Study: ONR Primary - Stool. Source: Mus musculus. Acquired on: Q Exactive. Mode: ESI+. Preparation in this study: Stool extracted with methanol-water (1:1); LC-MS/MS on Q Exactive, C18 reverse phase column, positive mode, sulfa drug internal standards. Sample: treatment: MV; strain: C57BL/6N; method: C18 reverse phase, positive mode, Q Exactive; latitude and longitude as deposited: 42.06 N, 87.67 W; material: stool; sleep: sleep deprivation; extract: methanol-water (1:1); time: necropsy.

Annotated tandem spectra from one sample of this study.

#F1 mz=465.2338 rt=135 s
- + (up to 10%): 280.137, 187.108 [C8H15N2O3+], 279.103, 114.091, 72.081, 380.418, 188.994, 156.863, 138.052, 84.077, 431.006
- ++ (10 to 30%): 159.112 [C7H15N2O2+]
- +++ (over 30%): 70.065 [C4H8N+], 279.133 [C14H19N2O4+]
-> Ion C22H33N4O7+, likely [M+H]+ of C22H32N4O7; structure open. Estimated probability 0.98.
Candidates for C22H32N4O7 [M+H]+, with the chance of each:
CC(C)C(NC(=O)C(N)CO)C(=O)N1CCCC1C(=O)NC(Cc1ccc(O)cc1)C(=O)O (in silico) (0.19)
none of these (0.81)

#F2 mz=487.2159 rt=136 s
- ++ (10 to 30%): 246.145, 317.181 [C13H25N4O5+], 129.066 [C5H9N2O2+]
- +++ (over 30%): 143.118 [C7H15N2O+], 86.096 [C5H12N+], 171.113 [C8H15N2O2+], 487.218 [C22H32N4NaO7+ (precursor)], 189.123 [C8H17N2O3+], 70.065 [C4H8N+], 72.081 [C4H10N+], 324.152 [C13H23N3NaO5+], 242.150 [C11H20N3O3+], 227.099, 132.102 [C6H14NO2+]
-> Ion C22H32N4NaO7+, likely [M+Na]+ of C22H32N4O7; structure open. Another ion of the same compound would help confirm this. Estimated probability 0.92.

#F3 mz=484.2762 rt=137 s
- + (up to 10%): 170.101, 173.927, 101.071, 188.954, 282.148, 231.891, 160.965, 63.044
- ++ (10 to 30%): 86.097 [C5H12N+], 282.181 [C14H24N3O3+]
- +++ (over 30%): 169.097 [C8H13N2O2+], 70.065 [C4H8N+], 203.102 [C8H15N2O4+], 141.102 [C7H13N2O+]
-> Ion C22H38N5O7+, likely [M+H]+ of C22H37N5O7; structure open. Likely class: Polypeptides. Estimated probability 0.98.
Candidates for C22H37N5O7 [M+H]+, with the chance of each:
CC(C)CC(NC(=O)C1CCCN1C(=O)C(C)N)C(=O)N1CCCC1C(=O)NC(CO)C(=O)O (in silico) (0.09)
CCC(C)C(NC(=O)C1CCCN1C(=O)C(C)N)C(=O)N1CCCC1C(=O)NC(CO)C(=O)O (in silico) (0.03)
none of these (0.88)

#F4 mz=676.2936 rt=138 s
- ++ (10 to 30%): 159.077 [C6H11N2O3+], 177.087 [C6H13N2O4+], 268.129, 216.102 [C13H14NO2+], 167.081 [C8H11N2O2+], 130.065 [C9H8N+], 189.087 [C7H13N2O4+], 159.092 [C10H11N2+], 325.151 [C14H21N4O5+], 343.162 [C14H23N4O6+]
- +++ (over 30%): 70.065 [C4H8N+], 361.171, 185.092 [C8H13N2O3+], 157.097 [C7H13N2O2+]
-> Ion C30H42N7O11+, likely [M+H]+ of C30H41N7O11; structure open. Estimated probability 0.92.

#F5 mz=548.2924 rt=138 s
- + (up to 10%): 72.081 [C4H10N+], 102.055 [C4H8NO2+], 249.110, 145.061
- ++ (10 to 30%): 231.097 [C9H15N2O5+], 215.139 [C10H19N2O3+], 300.191 [C14H26N3O4+], 213.087 [C9H13N2O4+], 70.065 [C4H8N+], 120.066 [C4H10NO3+]
- +++ (over 30%): 86.096 [C5H12N+], 159.113 [C7H15N2O2+], 187.107 [C8H15N2O3+], 243.134 [C11H19N2O4+]
-> Ion C23H42N5O10+, likely [M+H]+ of C23H41N5O10; structure open. Estimated probability 0.92.
Candidates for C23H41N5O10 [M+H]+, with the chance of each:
CC(C)CC(NC(=O)C(NC(=O)C(N)CO)C(C)C)C(=O)NC(CCC(=O)O)C(=O)NC(C(=O)O)C(C)O (in silico) (0.14)
none of these (0.86)

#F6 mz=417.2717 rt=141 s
- + (up to 10%): 233.149 [C10H21N2O4+], 187.071, 231.171, 70.065, 159.078, 107.049, 87.100, 298.210, 173.128
- ++ (10 to 30%): 157.133 [C8H17N2O+], 72.081 [C4H10N+], 185.128 [C9H17N2O2+], 215.140 [C10H19N2O3+]
- +++ (over 30%): 86.096 [C5H12N+]
-> Ion C19H37N4O6+, likely [M+H]+ of C19H36N4O6; structure open. Estimated probability 0.98.

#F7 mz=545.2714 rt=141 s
- + (up to 10%): 361.154, 359.172 [C18H23N4O4+], 296.126, 133.061 [C4H9N2O3+], 314.135 [C13H20N3O6+]
- ++ (10 to 30%): 120.081 [C8H10N+], 234.123 [C12H16N3O2+], 86.096 [C5H12N+], 153.102 [C8H13N2O+], 201.106, 229.101 [C18H13+]
- +++ (over 30%): 284.160 [C13H22N3O4+], 187.108 [C8H15N2O3+], 70.065 [C4H8N+]
-> Ion C26H37N6O7+, likely [M+H]+ of C26H36N6O7; structure open. Estimated probability 0.96.
Candidates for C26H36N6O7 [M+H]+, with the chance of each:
CC(NC(=O)C1CCCN1C(=O)C1CCCN1C(=O)C(Cc1ccccc1)NC(=O)C(N)CC(N)=O)C(=O)O (in silico) (0.22)
none of these (0.78)

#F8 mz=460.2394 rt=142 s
- + (up to 10%): 141.102 [C7H13N2O+]
- ++ (10 to 30%): 198.076 [C9H12NO4+], 229.118 [C10H17N2O4+], 87.055 [C3H7N2O+], 152.070 [C8H10NO2+], 173.092 [C7H13N2O3+], 186.124 [C8H16N3O2+], 187.107 [C8H15N2O3+], 72.081 [C4H10N+], 344.145 [C14H22N3O7+]
- +++ (over 30%): 201.123 [C9H17N2O3+], 86.096 [C5H12N+], 232.129 [C9H18N3O4+], 215.102 [C9H15N2O4+]
-> Ion C19H34N5O8+, likely [M+H]+ of C19H33N5O8; structure open. Estimated probability 0.93.

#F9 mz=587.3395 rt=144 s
- ++ (10 to 30%): 185.092 [C8H13N2O3+], 157.097 [C7H13N2O2+], 185.128 [C9H17N2O2+], 403.219 [C17H31N4O7+], 284.160 [C13H22N3O4+], 266.149 [C11H18N6O2+•], 298.176 [C14H24N3O4+], 157.133 [C8H17N2O+]
- +++ (over 30%): 70.065 [C4H8N+], 169.133 [C9H17N2O+], 197.128 [C10H17N2O2+], 316.186 [C14H26N3O5+], 72.081 [C4H10N+], 86.096 [C5H12N+]
-> Ion C26H47N6O9+, likely [M+H]+ of C26H46N6O9; structure open. Estimated probability 0.99.

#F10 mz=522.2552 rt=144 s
- + (up to 10%): 261.160 [C15H21N2O2+], 169.061 [C7H9N2O3+], 76.039 [C2H6NO2+], 133.061 [C4H9N2O3+], 262.102 [C9H16N3O6+], 259.107 [C14H15N2O3+], 84.044 [C4H6NO+], 102.055 [C4H8NO2+]
- ++ (10 to 30%): 233.165 [C14H21N2O+], 86.096 [C5H12N+], 165.102 [C9H13N2O+], 244.093 [C9H14N3O5+], 276.134 [C14H18N3O3+]
- +++ (over 30%): 120.081 [C8H10N+]
-> The ion is C24H36N5O8+. Estimated probability 1.00.

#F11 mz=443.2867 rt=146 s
- + (up to 10%): 201.123 [C9H17N2O3+], 72.081 [C4H10N+], 199.180 [C11H23N2O+], 184.152, 84.081, 71.069, 286.179
- ++ (10 to 30%): 217.118 [C9H17N2O4+], 233.149 [C10H21N2O4+], 324.228 [C17H30N3O3+]
- +++ (over 30%): 70.065 [C4H8N+], 183.149 [C10H19N2O+], 211.144 [C11H19N2O2+], 86.096 [C5H12N+]
-> Ion C21H39N4O6+, likely [M+H]+ of C21H38N4O6; structure open. Estimated probability 0.96.
Candidates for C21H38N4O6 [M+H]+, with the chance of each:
CCC(C)C(N)C(=O)N1CCCC1C(=O)NC(C(=O)NC(C(=O)O)C(C)O)C(C)CC (in silico) (0.06)
CCC(C)C(N)C(=O)N1CCCC1C(=O)NC(CC(C)C)C(=O)NC(C(=O)O)C(C)O (in silico) (0.04)
none of these (0.90)

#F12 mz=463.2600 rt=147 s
- + (up to 10%): 188.070 [C11H10NO2+], 104.053 [C4H10NS+], 156.077 [C6H10N3O2+], 70.065 [C4H8N+], 136.076 [C8H10NO+], 110.071 [C5H8N3+]
- ++ (10 to 30%): 201.123 [C9H17N2O3+], 124.112 [C8H14N+]
- +++ (over 30%): 169.133 [C9H17N2O+], 217.137 [C10H21N2OS+], 72.081 [C4H10N+], 245.131 [C11H21N2O2S+], 86.096 [C5H12N+], 219.134 [C9H19N2O4+]
-> Ion C20H39N4O6S+, likely [M+H]+ of C20H38N4O6S; structure open. Estimated probability 0.94.

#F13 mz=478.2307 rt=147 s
- + (up to 10%): 86.096, 292.130, 327.214, 379.194, 188.111, 285.010, 262.973, 60.940, 139.844, 249.083, 121.126
- +++ (over 30%): 187.107 [C8H15N2O3+], 70.065 [C4H8N+], 120.081 [C8H10N+]
-> The ion is C22H32N5O7+. Estimated probability 0.94.

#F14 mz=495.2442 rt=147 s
- ++ (10 to 30%): 104.053, 173.129 [C8H17N2O2+], 201.123 [C9H17N2O3+], 312.154 [C14H22N3O5+], 136.076 [C8H10NO+], 128.107 [C7H14NO+], 203.102 [C8H15N2O4+]
- +++ (over 30%): 277.117 [C14H17N2O4+], 72.081 [C4H10N+], 183.113 [C9H15N2O2+], 166.086 [C9H12NO2+], 120.081 [C8H10N+], 231.116, 102.055 [C4H8NO2+]
-> Ion C23H35N4O8+, likely [M+H]+ of C23H34N4O8; structure open. Estimated probability 0.98.
Candidates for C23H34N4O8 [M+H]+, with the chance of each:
CC(C)C(N)C(=O)NC(C(=O)NC(CCC(=O)O)C(=O)NC(Cc1ccccc1)C(=O)O)C(C)O (in silico) (0.19)
none of these (0.81)

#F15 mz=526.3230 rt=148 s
- + (up to 10%): 213.159 [C11H21N2O2+], 185.165 [C10H21N2O+], 214.126, 72.081 [C4H10N+], 199.107 [C9H15N2O3+], 171.112 [C8H15N2O2+], 153.102, 110.071, 216.087
- ++ (10 to 30%): 116.071 [C5H10NO2+], 314.169, 86.096 [C5H12N+]
- +++ (over 30%): 213.123 [C10H17N2O3+], 70.065 [C4H8N+]
-> Ion C25H44N5O7+, likely [M+H]+ of C25H43N5O7; structure open. Estimated probability 0.93.
Candidates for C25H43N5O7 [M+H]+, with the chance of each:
CCC(C)C(NC(=O)C(CO)NC(=O)C(N)CC(C)C)C(=O)N1CCCC1C(=O)N1CCCC1C(=O)O (0.09)
CC(C)CC(NC(=O)C(NC(=O)C(N)C(C)C)C(C)O)C(=O)N1CCCC1C(=O)N1CCCC1C(=O)O (in silico) (0.08)
none of these (0.83)

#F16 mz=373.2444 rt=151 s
- + (up to 10%): 203.139 [C9H19N2O3+], 196.144 [C10H18N3O+], 132.102 [C6H14NO2+], 129.102 [C6H13N2O+], 197.128 [C10H17N2O2+], 84.081 [C5H10N+], 214.155, 284.196, 84.044, 129.066
- ++ (10 to 30%): 171.113 [C8H15N2O2+], 143.118 [C7H15N2O+], 70.065 [C4H8N+]
- +++ (over 30%): 86.096 [C5H12N+]
-> Ion C17H33N4O5+, likely [M+H]+ of C17H32N4O5; structure open. Estimated probability 0.96.

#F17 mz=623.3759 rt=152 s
- + (up to 10%): 398.210, 167.118 [C9H15N2O+], 199.181 [C11H23N2O+], 227.175 [C12H23N2O2+], 301.158, 204.106
- ++ (10 to 30%): 98.060 [C5H8NO+], 195.112 [C10H15N2O2+], 86.096 [C5H12N+]
- +++ (over 30%): 397.208 [C18H29N4O6+], 70.065 [C4H8N+], 300.154 [C13H22N3O5+], 203.102 [C8H15N2O4+], 126.055 [C6H8NO2+]
-> Ion C30H51N6O8+, likely [M+H]+ of C30H50N6O8; structure open. Estimated probability 0.96.

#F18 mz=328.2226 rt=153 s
- + (up to 10%): 72.081 [C4H10N+], 229.154 [C11H21N2O3+], 197.128 [C10H17N2O2+], 216.142, 110.071 [C5H8N3+], 84.081, 136.076
- ++ (10 to 30%): 86.096 [C5H12N+], 183.149 [C10H19N2O+], 328.222 [C16H30N3O4+ (precursor)], 211.143 [C11H19N2O2+], 169.134 [C9H17N2O+]
- +++ (over 30%): 215.139 [C10H19N2O3+], 70.065 [C4H8N+]
-> The ion is C16H30N3O4+. Estimated probability 1.00.

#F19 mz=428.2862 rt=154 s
- + (up to 10%): 101.107 [C5H13N2+], 110.071 [C5H8N3+], 245.169, 315.201 [C14H27N4O4+]
- ++ (10 to 30%): 84.081 [C5H10N+], 226.155 [C11H20N3O2+], 130.086 [C6H12NO2+], 157.133 [C8H17N2O+]
- +++ (over 30%): 244.165 [C11H22N3O3+], 70.065 [C4H8N+], 428.289 [C20H38N5O5+ (precursor)], 129.102 [C6H13N2O+], 86.096 [C5H12N+], 147.113 [C6H15N2O2+]
-> Ion C20H38N5O5+, likely [M+H]+ of C20H37N5O5; structure open. Estimated probability 0.99.
Candidates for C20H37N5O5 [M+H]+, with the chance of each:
CC(C)CC(NC(=O)C(C)N)C(=O)N1CCCC1C(=O)NC(CCCCN)C(=O)O (in silico) (0.04)
CCC(C)C(NC(=O)C(C)N)C(=O)N1CCCC1C(=O)NC(CCCCN)C(=O)O (in silico) (0.04)
CC(C)CC(N)C(=O)NC(C)C(=O)N1CCCC1C(=O)NC(CCCCN)C(=O)O (in silico) (0.03)
none of these (0.89)

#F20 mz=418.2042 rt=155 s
- ++ (10 to 30%): 116.070 [C5H10NO2+], 84.044 [C4H6NO+], 400.193 [C15H26N7O6+], 112.087 [C5H10N3+], 60.056, 101.071 [C4H9N2O+], 84.081 [C5H10N+], 181.061 [C8H9N2O3+], 156.077 [C6H10N3O2+]
- +++ (over 30%): 418.204 [C15H28N7O7+ (precursor)], 175.119 [C6H15N4O2+], 86.096 [C5H12N+], 70.065 [C4H8N+], 158.093 [C6H12N3O2+]
-> Ion C15H28N7O7+, likely [M+H]+ of C15H27N7O7; structure open. Estimated probability 0.99.
Candidates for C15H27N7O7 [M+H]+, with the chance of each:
glutaminylaspartylarginine, NC(=O)CCC(N)C(=O)NC(CC(=O)O)C(=O)NC(CCCN=C(N)N)C(=O)O (0.49)
none of these (0.51)

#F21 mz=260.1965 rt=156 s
- + (up to 10%): 69.070 [C5H9+], 120.081 [C8H10N+], 242.186 [C12H24N3O2+], 84.044 [C4H6NO+], 72.081 [C4H10N+], 110.071 [C5H8N3+]
- ++ (10 to 30%): 70.065 [C4H8N+], 74.060 [C3H8NO+]
- +++ (over 30%): 147.113 [C6H15N2O2+], 86.096 [C5H12N+], 129.102 [C6H13N2O+], 130.086 [C6H12NO2+], 84.081 [C5H10N+], 260.197 [C12H26N3O3+ (precursor)]
-> Ion C12H26N3O3+, likely [M+H]+ of C12H25N3O3; structure open. Likely class: Carboxylic acids and derivatives. Estimated probability 0.97.
Candidates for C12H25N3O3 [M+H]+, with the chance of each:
leucyllysine, CC(C)CC(N)C(=O)NC(CCCCN)C(=O)O (0.13)
isoleucyl-lysine, CCC(C)C(N)C(=O)NC(CCCCN)C(=O)O (0.04)
none of these (0.83)

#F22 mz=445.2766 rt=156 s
- ++ (10 to 30%): 129.102 [C6H13N2O+], 445.276 [C19H37N6O6+ (precursor)], 84.081 [C5H10N+], 428.250 [C19H34N5O6+], 130.086 [C6H12NO2+], 70.065 [C4H8N+], 427.266 [C19H35N6O5+], 186.087 [C7H12N3O3+], 185.165 [C10H21N2O+], 213.160 [C11H21N2O2+], 244.165 [C11H22N3O3+]
- +++ (over 30%): 86.096 [C5H12N+], 168.077 [C7H10N3O2+], 147.113 [C6H15N2O2+]
-> Level 4: C19H36N6O6 | [M+H]+.

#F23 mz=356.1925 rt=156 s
- + (up to 10%): 244.165 [C11H22N3O3+], 120.080 [C8H10N+], 129.102 [C6H13N2O+], 82.065 [C5H8N+], 147.113 [C6H15N2O2+], 356.190 [C15H26N5O5+ (precursor)]
- ++ (10 to 30%): 251.150 [C12H19N4O2+], 84.081 [C5H10N+], 86.096 [C5H12N+], 156.077 [C6H10N3O2+], 70.065 [C4H8N+], 178.134 [C10H16N3+]
- +++ (over 30%): 110.071 [C5H8N3+], 223.155 [C11H19N4O+]
-> Ion C15H26N5O5+, likely [M+H]+ of C15H25N5O5; structure open. Estimated probability 0.95.

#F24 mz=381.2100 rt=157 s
- + (up to 10%): 72.081 [C4H10N+], 283.147, 249.098, 223.107 [C11H15N2O3+], 112.037 [C3H7NNaO2+], 363.178
- ++ (10 to 30%): 211.105 [C8H16N2NaO3+], 110.071 [C5H8N3+], 86.096 [C5H12N+], 120.081 [C8H10N+], 70.065 [C4H8N+], 84.081 [C5H10N+]
- +++ (over 30%): 381.211 [C16H30N4NaO5+ (precursor)], 282.142 [C11H21N3NaO4+]
-> Ion C16H30N4NaO5+, likely [M+Na]+ of C16H30N4O5; structure open. Estimated probability 0.96.

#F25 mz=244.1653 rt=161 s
- + (up to 10%): 101.107 [C5H13N2+], 226.155 [C11H20N3O2+], 209.128 [C11H17N2O2+], 120.081 [C8H10N+], 227.139, 116.070, 72.081
- ++ (10 to 30%): 244.165 [C11H22N3O3+ (precursor)], 147.113 [C6H15N2O2+], 129.102 [C6H13N2O+], 130.086 [C6H12NO2+], 86.096 [C5H12N+]
- +++ (over 30%): 70.065 [C4H8N+], 84.081 [C5H10N+]
-> The ion is C11H22N3O3+. Estimated probability 1.00.

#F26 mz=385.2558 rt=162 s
- + (up to 10%): 140.082 [C6H10N3O+], 114.102 [C5H12N3+], 349.234 [C17H29N6O2+], 272.171 [C11H22N5O3+], 115.086 [C5H11N2O+], 130.097 [C5H12N3O+]
- ++ (10 to 30%): 255.145 [C11H19N4O3+], 60.056, 158.092 [C6H12N3O2+], 116.070 [C5H10NO2+], 86.096 [C5H12N+]
- +++ (over 30%): 385.255 [C17H33N6O4+ (precursor)], 175.119 [C6H15N4O2+], 70.065 [C4H8N+]
-> C17H32N6O4, [M+H]+, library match (level 2). SMILES CCC(C)C(N)C(=O)N1CCCC1C(=O)NC(CCCN=C(N)N)C(=O)O Regioisomers cannot be ruled out by MS2.

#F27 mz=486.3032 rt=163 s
- + (up to 10%): 215.139 [C10H19N2O3+], 237.134
- ++ (10 to 30%): 175.119 [C6H15N4O2+], 140.082 [C6H10N3O+], 272.171 [C11H22N5O3+], 86.096 [C5H12N+], 110.071 [C5H8N3+], 158.092 [C6H12N3O2+], 115.086 [C5H11N2O+], 209.140 [C10H17N4O+]
- +++ (over 30%): 486.303 [C21H40N7O6+ (precursor)], 70.065 [C4H8N+], 255.145 [C11H19N4O3+], 187.144 [C9H19N2O2+]
-> Ion C21H40N7O6+, likely [M+H]+ of C21H39N7O6; structure open. Estimated probability 0.97.

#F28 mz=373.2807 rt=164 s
- + (up to 10%): 227.175 [C12H23N2O2+], 87.100, 69.070, 200.184, 70.065 [C4H8N+], 242.186 [C12H24N3O2+]
- ++ (10 to 30%): 373.280 [C18H37N4O4+ (precursor)], 129.102 [C6H13N2O+], 84.081 [C5H10N+], 260.196 [C12H26N3O3+]
- +++ (over 30%): 86.096 [C5H12N+], 147.113 [C6H15N2O2+], 199.180 [C11H23N2O+], 130.086 [C6H12NO2+]
-> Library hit: isoleucylisoleucyllysine; C18H36N4O4; [M+H]+; CCC(C)C(N)C(=O)NC(C(=O)NC(CCCCN)C(=O)O)C(C)CC. Regioisomers cannot be ruled out by MS2.

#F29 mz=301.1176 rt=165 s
- + (up to 10%): 227.082 [C13H11N2O2+], 256.116, 283.107 [C16H15N2O3+], 70.065 [C4H8N+], 241.097 [C14H13N2O2+], 240.089, 159.112, 84.081, 210.091, 72.081
- ++ (10 to 30%): 86.096, 227.117 [C14H15N2O+], 301.118 [C16H17N2O4+ (precursor)]
- +++ (over 30%): 255.112 [C15H15N2O2+]
-> Ion C16H17N2O4+, likely [M+H]+ of C16H16N2O4; structure open. Estimated probability 0.89.

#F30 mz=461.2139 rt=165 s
- + (up to 10%): 303.144 [C15H19N4O3+], 159.076 [C6H11N2O3+], 74.060 [C3H8NO+], 173.128 [C8H17N2O2+], 201.123, 285.134, 131.081, 209.103, 237.084
- ++ (10 to 30%): 461.212 [C21H29N6O6+ (precursor)], 86.096 [C5H12N+]
- +++ (over 30%): 156.077 [C6H10N3O2+], 110.071 [C5H8N3+], 120.081 [C8H10N+]
-> Ion C21H29N6O6+, likely [M+H]+ of C21H28N6O6; structure open. Likely class: Polypeptides. Estimated probability 0.99.
Candidates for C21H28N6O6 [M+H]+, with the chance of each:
CC(O)C(N)C(=O)NCC(=O)NC(Cc1ccccc1)C(=O)NC(Cc1cnc[nH]1)C(=O)O (in silico) (0.20)
none of these (0.80)
